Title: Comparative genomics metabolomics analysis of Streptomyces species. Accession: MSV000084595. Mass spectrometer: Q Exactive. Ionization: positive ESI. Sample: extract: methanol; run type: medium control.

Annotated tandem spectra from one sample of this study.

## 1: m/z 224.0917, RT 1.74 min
strong (>30%): 119.049 [C8H7O+] 121.065 [C8H9O+] 135.011 162.091 [C10H12NO+] 188.071 [C11H10NO2+] 206.081 [C11H12NO3+] 224.092 [C11H14NO4+ precursor]
medium (5-30%): 81.034 [C5H5O+] 91.055 [C7H7+] 96.045 [C5H6NO+] 132.081 [C9H10N+] 134.096 [C9H12N+] 138.055 [C7H8NO2+] 152.057 160.076 [C10H10NO+] 164.070 [C9H10NO2+] 178.072 178.087 [C10H12NO2+] 180.102 [C10H14NO2+] 194.081 [C10H12NO3+] 207.033 207.065 [C11H11O4+]
Result: The ion is C11H14NO4+.

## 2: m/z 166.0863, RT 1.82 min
strong (>30%): 120.081 [C8H10N+] 166.087 [C9H12NO2+ precursor]
medium (5-30%): 74.024 [C2H4NO2+] 103.055 [C8H7+] 108.045 [C6H6NO+] 121.065 [C8H9O+] 123.068 [C7H9NO+•] 124.049 125.006 138.013 148.076 [C9H10NO+] 149.060 [C9H9O2+]
weak (<5%): 93.071 [C7H9+] 95.050 [C6H7O+] 96.053 107.074 110.061 [C6H8NO+] 120.052 123.045 [C7H7O2+] 138.055 [C7H8NO2+] 138.092 [C8H12NO+] 156.024
Result: Ion C9H12NO2+, likely [M+H]+ of C9H11NO2; structure open.
Chance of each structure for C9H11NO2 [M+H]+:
  Phenylalanine, NC(Cc1ccccc1)C(=O)O: 0.44
  not listed: 0.56

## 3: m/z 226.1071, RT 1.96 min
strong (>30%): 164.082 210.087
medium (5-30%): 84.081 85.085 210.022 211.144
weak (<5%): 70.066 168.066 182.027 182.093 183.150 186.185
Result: Unknown.

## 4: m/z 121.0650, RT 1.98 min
strong (>30%): 91.055 [C7H7+] 93.070 [C7H9+] 103.055 [C8H7+] 121.065 [C8H9O+ precursor]
medium (5-30%): 95.050 [C6H7O+]
weak (<5%): 77.039 [C6H5+] 93.045 105.045
Result: The ion is C8H9O+.

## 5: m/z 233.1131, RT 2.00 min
strong (>30%): 102.055 [C4H8NO2+] 104.071 [C4H10NO2+] 124.040 [C6H6NO2+]
medium (5-30%): 84.045 [C4H6NO+] 88.040 [C3H6NO2+] 90.056 [C3H8NO2+] 98.061 [C5H8NO+] 99.056 [C4H7N2O+] 116.071 [C5H10NO2+] 128.071 [C6H10NO2+] 141.066 [C6H9N2O2+] 159.076 [C6H11N2O3+] 162.076 [C6H12NO4+] 173.092 [C7H13N2O3+] 184.060 [C8H10NO4+] 201.087 [C8H13N2O4+] 215.103 [C9H15N2O4+] 233.113 [C9H17N2O5+ precursor]
weak (<5%): 70.066 72.082 113.024 [C5H5O3+] 155.081 [C7H11N2O2+]
Result: Ion C9H17N2O5+, likely [M+H]+ of C9H16N2O5; structure open. Class: Carboxylic acids and derivatives.

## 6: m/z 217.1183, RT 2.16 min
strong (>30%): 86.061 [C4H8NO+] 158.081 [C7H12NO3+]
medium (5-30%): 73.029 [C3H5O2+] 128.071 [C6H10NO2+] 140.070 [C7H10NO2+]
weak (<5%): 74.061 84.045 106.050 145.097 153.066 199.107
Result: Ion C9H17N2O4+, likely [M+H]+ of C9H16N2O4; structure open. Class: Carboxylic acids and derivatives.

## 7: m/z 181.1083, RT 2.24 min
strong (>30%): 139.098 [C6H11N4+] 181.108 [C8H13N4O+ precursor]
medium (5-30%): 97.076 [C5H9N2+] 98.072 [C4H8N3+] 110.072 [C5H8N3+] 121.076 [C7H9N2+] 126.090 163.098 [C8H11N4+]
weak (<5%): 117.055 122.071
Result: The ion is C8H13N4O+.

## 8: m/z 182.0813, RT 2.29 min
strong (>30%): 136.076 [C8H10NO+] 138.055 [C7H8NO2+] 138.082 152.082
medium (5-30%): 70.066 [C4H8N+] 72.081 81.034 [C5H5O+] 82.066 [C5H8N+] 110.061 [C6H8NO+] 111.056 119.050 [C8H7O+] 124.040 [C6H6NO2+] 125.050 138.022 138.092 [C8H12NO+] 149.049 156.066 [C7H10NO3+] 156.102 166.049 [C8H8NO3+] 166.087 167.059 170.093
Result: Ion C9H12NO3+, likely [M+H]+ of C9H11NO3; structure open.
